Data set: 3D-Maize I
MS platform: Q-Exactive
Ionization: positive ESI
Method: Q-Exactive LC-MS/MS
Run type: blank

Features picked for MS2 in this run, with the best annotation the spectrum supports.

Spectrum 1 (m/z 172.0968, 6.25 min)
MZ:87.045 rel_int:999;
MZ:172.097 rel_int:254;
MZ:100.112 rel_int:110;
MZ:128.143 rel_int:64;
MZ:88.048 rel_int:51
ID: Composition C8H14NO3+; not identified further. Confidence 0.99.
Peak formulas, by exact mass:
  87.045 C4H7O2+ loss of C4H7NO
  100.112 C6H14N+ loss of C2O3
  172.097 precursor

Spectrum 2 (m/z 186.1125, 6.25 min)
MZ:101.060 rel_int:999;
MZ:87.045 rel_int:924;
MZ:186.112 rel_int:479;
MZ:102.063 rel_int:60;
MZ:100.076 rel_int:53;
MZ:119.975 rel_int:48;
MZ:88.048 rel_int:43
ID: Composition C9H16NO3+; not identified further. Confidence 0.99.
Peak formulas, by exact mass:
  87.045 C4H7O2+ loss of C5H9NO
  100.076 C5H10NO+ loss of C4H6O2
  101.060 C5H9O2+ loss of C4H7NO
  186.112 precursor

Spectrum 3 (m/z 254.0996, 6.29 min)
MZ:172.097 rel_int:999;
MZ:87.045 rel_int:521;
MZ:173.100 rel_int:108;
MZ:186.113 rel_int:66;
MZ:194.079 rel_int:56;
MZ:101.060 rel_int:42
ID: C10H17NNaO5+; most likely C10H17NO5 as [M+Na]+. No structure assigned. Likely class: Carboxylic acids and derivatives. This ion alone may not settle the call. Confidence 0.91.
Peak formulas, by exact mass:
  87.045 C4H7O2+
  101.060 C5H9O2+
  172.097 C8H14NO3+ loss of C2H3NaO2
  186.113 C9H16NO3+ loss of CHNaO2
  194.079 C8H13NNaO3+ loss of C2H4O2

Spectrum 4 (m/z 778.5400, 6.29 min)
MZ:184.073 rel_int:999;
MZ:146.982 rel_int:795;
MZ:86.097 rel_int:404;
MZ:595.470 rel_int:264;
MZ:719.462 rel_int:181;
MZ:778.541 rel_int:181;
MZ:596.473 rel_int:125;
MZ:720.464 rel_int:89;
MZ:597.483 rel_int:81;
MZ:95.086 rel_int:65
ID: Composition C42H78NNaO8P+; not identified further. Confidence 0.97.
Peak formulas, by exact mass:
  86.097 C5H12N+
  95.086 C7H11+
  146.982 C2H5NaO4P+
  778.541 precursor

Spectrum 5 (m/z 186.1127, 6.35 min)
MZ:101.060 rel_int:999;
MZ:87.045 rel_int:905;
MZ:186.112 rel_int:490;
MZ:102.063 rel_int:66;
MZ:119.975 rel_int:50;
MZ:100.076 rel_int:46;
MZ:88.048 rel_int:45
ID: Composition C9H16NO3+; not identified further. Confidence 0.99.
Peak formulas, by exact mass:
  87.045 C4H7O2+ loss of C5H9NO
  100.076 C5H10NO+ loss of C4H6O2
  101.060 C5H9O2+ loss of C4H7NO
  186.112 precursor

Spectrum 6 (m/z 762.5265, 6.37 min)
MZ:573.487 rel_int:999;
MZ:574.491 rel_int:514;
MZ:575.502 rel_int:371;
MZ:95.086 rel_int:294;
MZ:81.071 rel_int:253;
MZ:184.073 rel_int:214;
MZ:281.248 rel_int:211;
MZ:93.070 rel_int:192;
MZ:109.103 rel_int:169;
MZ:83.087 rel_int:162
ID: [M+NH4]+ of PG 34:3, C40H73O10P (rule-based lipid annotation).
Peak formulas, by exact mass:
  81.071 C6H9+
  83.087 C6H11+
  93.070 C7H9+
  95.086 C7H11+
  281.248 C18H33O2+

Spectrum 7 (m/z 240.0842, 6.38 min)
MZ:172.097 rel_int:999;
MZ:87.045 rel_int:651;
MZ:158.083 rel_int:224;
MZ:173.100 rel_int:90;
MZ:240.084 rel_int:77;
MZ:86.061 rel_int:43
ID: C9H15NNaO5+; most likely C9H15NO5 as [M+Na]+. No structure assigned. Likely class: Carboxylic acids and derivatives. This ion alone may not settle the call. Confidence 0.92.
Peak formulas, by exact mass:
  86.061 C4H8NO+
  87.045 C4H7O2+
  172.097 C8H14NO3+ loss of CHNaO2
  240.084 precursor

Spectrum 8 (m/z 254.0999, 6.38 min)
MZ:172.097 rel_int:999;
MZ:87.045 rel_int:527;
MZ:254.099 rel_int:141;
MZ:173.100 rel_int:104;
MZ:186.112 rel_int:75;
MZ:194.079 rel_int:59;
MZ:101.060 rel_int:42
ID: C10H17NNaO5+; most likely C10H17NO5 as [M+Na]+. No structure assigned. Likely class: Carboxylic acids and derivatives. This ion alone may not settle the call. Confidence 0.91.
Peak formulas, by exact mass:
  87.045 C4H7O2+
  101.060 C5H9O2+
  172.097 C8H14NO3+ loss of C2H3NaO2
  186.112 C9H16NO3+ loss of CHNaO2
  194.079 C8H13NNaO3+ loss of C2H4O2
  254.099 precursor

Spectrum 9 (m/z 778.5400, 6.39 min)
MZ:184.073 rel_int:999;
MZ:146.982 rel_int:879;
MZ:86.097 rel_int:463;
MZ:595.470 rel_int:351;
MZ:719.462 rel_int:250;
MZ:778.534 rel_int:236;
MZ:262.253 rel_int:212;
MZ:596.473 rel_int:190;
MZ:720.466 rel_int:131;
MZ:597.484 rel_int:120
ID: Composition C42H78NNaO8P+; not identified further. Likely class: Glycerophospholipids. Confidence 0.97.
Peak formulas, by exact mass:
  86.097 C5H12N+
  146.982 C2H5NaO4P+
  262.253 C16H33NNa+
  778.534 precursor

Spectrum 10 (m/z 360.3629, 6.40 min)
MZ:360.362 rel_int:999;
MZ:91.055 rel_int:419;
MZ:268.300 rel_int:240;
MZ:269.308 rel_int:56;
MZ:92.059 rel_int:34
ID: Cetalkonium, CCCCCCCCCCCCCCCC[N+](C)(C)Cc1ccccc1 or a close isomer (C25H46N, [M]+). Confidence 0.97.
Peak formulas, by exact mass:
  91.055 C7H7+
  360.362 precursor
Ranked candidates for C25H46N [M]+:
  Cetalkonium, CCCCCCCCCCCCCCCC[N+](C)(C)Cc1ccccc1: 0.97
  not listed: 0.03

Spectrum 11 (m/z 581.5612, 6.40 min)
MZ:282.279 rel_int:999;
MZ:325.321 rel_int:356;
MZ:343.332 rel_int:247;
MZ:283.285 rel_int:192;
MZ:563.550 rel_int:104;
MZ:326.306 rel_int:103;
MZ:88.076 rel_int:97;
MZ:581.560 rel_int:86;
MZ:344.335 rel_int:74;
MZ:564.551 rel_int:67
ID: Not annotated.

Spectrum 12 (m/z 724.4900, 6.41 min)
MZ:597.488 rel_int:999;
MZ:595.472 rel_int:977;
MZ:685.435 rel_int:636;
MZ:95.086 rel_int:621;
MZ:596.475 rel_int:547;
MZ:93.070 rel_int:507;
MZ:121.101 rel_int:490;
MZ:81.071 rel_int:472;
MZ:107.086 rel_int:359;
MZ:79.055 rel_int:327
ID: Composition C38H72NNaO8P+; not identified further. This ion alone may not settle the call. Confidence 0.94.
Peak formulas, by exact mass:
  79.055 C6H7+
  81.071 C6H9+
  93.070 C7H9+
  95.086 C7H11+
  107.086 C8H11+
  121.101 C9H13+

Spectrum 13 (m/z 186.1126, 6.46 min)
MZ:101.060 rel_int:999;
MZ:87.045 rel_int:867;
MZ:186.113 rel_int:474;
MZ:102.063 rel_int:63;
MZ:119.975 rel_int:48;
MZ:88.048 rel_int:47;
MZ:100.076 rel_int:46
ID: Composition C9H16NO3+; not identified further. Confidence 0.99.
Peak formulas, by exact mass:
  87.045 C4H7O2+ loss of C5H9NO
  100.076 C5H10NO+ loss of C4H6O2
  101.060 C5H9O2+ loss of C4H7NO
  186.113 precursor

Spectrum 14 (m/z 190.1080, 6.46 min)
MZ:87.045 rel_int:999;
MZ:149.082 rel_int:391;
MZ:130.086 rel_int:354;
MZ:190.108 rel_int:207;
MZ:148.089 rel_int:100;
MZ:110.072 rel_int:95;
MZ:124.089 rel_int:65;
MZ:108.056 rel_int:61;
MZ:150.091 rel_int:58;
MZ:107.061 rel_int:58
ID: Composition C8H16NO4+; not identified further. Confidence 0.91.
Peak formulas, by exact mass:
  87.045 C4H7O2+
  130.086 C6H12NO2+ loss of C2H4O2
  149.082 C6H13O4+ loss of C2H3N
  190.108 precursor

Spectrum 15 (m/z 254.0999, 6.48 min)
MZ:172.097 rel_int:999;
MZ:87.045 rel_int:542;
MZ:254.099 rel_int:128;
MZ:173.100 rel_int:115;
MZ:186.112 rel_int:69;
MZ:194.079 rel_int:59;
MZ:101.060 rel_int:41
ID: Composition C10H17NNaO5+; not identified further. This ion alone may not settle the call. Confidence 0.96.
Peak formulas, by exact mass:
  87.045 C4H7O2+
  101.060 C5H9O2+
  172.097 C8H14NO3+ loss of C2H3NaO2
  194.079 C8H13NNaO3+ loss of C2H4O2
  254.099 precursor

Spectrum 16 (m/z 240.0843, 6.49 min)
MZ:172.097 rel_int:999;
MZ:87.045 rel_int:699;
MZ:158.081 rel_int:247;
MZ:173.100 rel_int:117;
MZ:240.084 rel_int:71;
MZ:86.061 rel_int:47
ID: C9H15NNaO5+; most likely C9H15NO5 as [M+Na]+. No structure assigned. Likely class: Carboxylic acids and derivatives. This ion alone may not settle the call. Confidence 0.92.
Peak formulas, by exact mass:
  86.061 C4H8NO+
  87.045 C4H7O2+
  158.081 C7H12NO3+ loss of C2H3NaO2
  172.097 C8H14NO3+ loss of CHNaO2
  240.084 precursor

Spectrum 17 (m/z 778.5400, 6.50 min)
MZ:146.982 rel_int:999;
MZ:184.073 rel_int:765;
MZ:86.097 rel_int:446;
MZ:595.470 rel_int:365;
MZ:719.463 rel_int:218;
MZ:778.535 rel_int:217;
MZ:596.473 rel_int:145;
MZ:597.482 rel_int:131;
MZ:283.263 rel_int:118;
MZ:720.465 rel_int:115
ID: C42H78NNaO8P+; most likely C42H78NO8P as [M+Na]+. No structure assigned. Likely class: Glycerophospholipids. Confidence 0.95.
Peak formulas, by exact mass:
  86.097 C5H12N+
  146.982 C2H5NaO4P+
  719.463 C39H69NaO8P+ loss of C3H9N
  778.535 precursor

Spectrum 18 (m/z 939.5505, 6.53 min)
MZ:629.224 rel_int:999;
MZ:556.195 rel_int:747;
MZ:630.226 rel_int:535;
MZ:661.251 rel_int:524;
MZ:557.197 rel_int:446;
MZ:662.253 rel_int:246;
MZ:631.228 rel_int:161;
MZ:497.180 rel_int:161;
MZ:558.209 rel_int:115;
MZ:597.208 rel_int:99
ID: No confident match or formula.

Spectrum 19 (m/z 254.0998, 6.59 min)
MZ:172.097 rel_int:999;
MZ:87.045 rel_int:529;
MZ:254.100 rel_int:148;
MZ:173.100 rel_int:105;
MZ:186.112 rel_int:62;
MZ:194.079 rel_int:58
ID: Composition C10H17NNaO5+; not identified further. This ion alone may not settle the call. Confidence 0.96.
Peak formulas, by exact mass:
  87.045 C4H7O2+
  172.097 C8H14NO3+ loss of C2H3NaO2
  186.112 C9H16NO3+ loss of CHNaO2
  194.079 C8H13NNaO3+ loss of C2H4O2
  254.100 precursor

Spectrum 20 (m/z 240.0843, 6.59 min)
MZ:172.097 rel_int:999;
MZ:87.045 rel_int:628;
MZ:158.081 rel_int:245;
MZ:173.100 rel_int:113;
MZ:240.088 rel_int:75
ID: C9H15NNaO5+; most likely C9H15NO5 as [M+Na]+. No structure assigned. Likely class: Carboxylic acids and derivatives. This ion alone may not settle the call. Confidence 0.92.
Peak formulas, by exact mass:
  87.045 C4H7O2+
  158.081 C7H12NO3+ loss of C2H3NaO2
  172.097 C8H14NO3+ loss of CHNaO2
  240.088 precursor

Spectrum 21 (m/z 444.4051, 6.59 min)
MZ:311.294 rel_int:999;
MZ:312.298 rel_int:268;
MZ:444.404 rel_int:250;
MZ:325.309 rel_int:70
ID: Unassigned.

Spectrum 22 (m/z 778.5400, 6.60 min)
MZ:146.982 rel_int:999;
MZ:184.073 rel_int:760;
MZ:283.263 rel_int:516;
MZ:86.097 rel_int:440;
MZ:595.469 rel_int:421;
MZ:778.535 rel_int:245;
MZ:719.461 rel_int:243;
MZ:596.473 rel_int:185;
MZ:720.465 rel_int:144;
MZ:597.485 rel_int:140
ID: C42H78NNaO8P+; most likely C42H78NO8P as [M+Na]+. No structure assigned. Likely class: Glycerophospholipids. Confidence 0.93.
Peak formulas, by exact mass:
  86.097 C5H12N+
  146.982 C2H5NaO4P+
  778.535 precursor

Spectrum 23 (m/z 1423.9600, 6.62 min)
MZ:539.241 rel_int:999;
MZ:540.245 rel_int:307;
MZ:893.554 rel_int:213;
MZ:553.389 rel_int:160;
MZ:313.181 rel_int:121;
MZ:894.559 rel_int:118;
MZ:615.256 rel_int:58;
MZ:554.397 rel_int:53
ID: Unknown.

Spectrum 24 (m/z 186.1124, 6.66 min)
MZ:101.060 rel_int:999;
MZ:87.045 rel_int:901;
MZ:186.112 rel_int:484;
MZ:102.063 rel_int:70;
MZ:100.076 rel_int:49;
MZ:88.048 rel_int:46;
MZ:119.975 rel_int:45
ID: Composition C9H16NO3+; not identified further. Confidence 0.99.
Peak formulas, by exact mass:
  87.045 C4H7O2+ loss of C5H9NO
  100.076 C5H10NO+ loss of C4H6O2
  101.060 C5H9O2+ loss of C4H7NO
  186.112 precursor

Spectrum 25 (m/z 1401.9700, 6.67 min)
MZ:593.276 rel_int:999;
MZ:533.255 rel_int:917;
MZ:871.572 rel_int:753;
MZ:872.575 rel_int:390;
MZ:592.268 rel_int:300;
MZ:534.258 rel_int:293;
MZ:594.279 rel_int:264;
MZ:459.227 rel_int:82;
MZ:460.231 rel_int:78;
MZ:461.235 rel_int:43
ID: No annotation.

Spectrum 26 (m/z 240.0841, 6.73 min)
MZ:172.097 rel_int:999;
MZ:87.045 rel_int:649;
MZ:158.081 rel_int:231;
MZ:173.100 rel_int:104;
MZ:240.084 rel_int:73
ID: C9H15NNaO5+; most likely C9H15NO5 as [M+Na]+. No structure assigned. This ion alone may not settle the call. Confidence 0.92.
Peak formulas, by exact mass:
  87.045 C4H7O2+
  158.081 C7H12NO3+ loss of C2H3NaO2
  172.097 C8H14NO3+ loss of CHNaO2
  240.084 precursor

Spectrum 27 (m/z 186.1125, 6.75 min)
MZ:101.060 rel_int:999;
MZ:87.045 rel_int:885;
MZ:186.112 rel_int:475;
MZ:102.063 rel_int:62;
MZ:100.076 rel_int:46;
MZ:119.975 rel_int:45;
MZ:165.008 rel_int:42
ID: Composition C9H16NO3+; not identified further. Confidence 0.99.
Peak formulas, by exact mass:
  87.045 C4H7O2+ loss of C5H9NO
  100.076 C5H10NO+ loss of C4H6O2
  101.060 C5H9O2+ loss of C4H7NO
  186.112 precursor

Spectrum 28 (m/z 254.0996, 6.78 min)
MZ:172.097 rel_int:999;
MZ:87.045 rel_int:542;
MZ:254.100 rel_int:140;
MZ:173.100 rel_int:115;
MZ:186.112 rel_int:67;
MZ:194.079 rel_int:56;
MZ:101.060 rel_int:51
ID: C10H17NNaO5+; most likely C10H17NO5 as [M+Na]+. No structure assigned. This ion alone may not settle the call. Confidence 0.91.
Peak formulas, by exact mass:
  87.045 C4H7O2+
  101.060 C5H9O2+
  172.097 C8H14NO3+ loss of C2H3NaO2
  254.100 precursor

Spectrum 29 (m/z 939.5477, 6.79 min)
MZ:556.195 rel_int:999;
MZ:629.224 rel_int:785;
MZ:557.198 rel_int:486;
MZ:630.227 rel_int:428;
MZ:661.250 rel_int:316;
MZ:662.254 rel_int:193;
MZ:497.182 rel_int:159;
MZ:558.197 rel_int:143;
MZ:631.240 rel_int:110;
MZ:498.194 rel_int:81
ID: No annotation.

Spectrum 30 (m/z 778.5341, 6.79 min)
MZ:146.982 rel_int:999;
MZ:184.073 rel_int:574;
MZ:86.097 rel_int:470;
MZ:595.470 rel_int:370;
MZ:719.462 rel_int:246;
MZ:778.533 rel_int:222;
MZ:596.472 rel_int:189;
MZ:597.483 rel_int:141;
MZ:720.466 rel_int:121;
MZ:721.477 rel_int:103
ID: C42H78NNaO8P+; most likely C42H78NO8P as [M+Na]+. No structure assigned. Likely class: Glycerophospholipids. Confidence 0.95.
Peak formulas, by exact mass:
  86.097 C5H12N+
  146.982 C2H5NaO4P+
  778.533 precursor
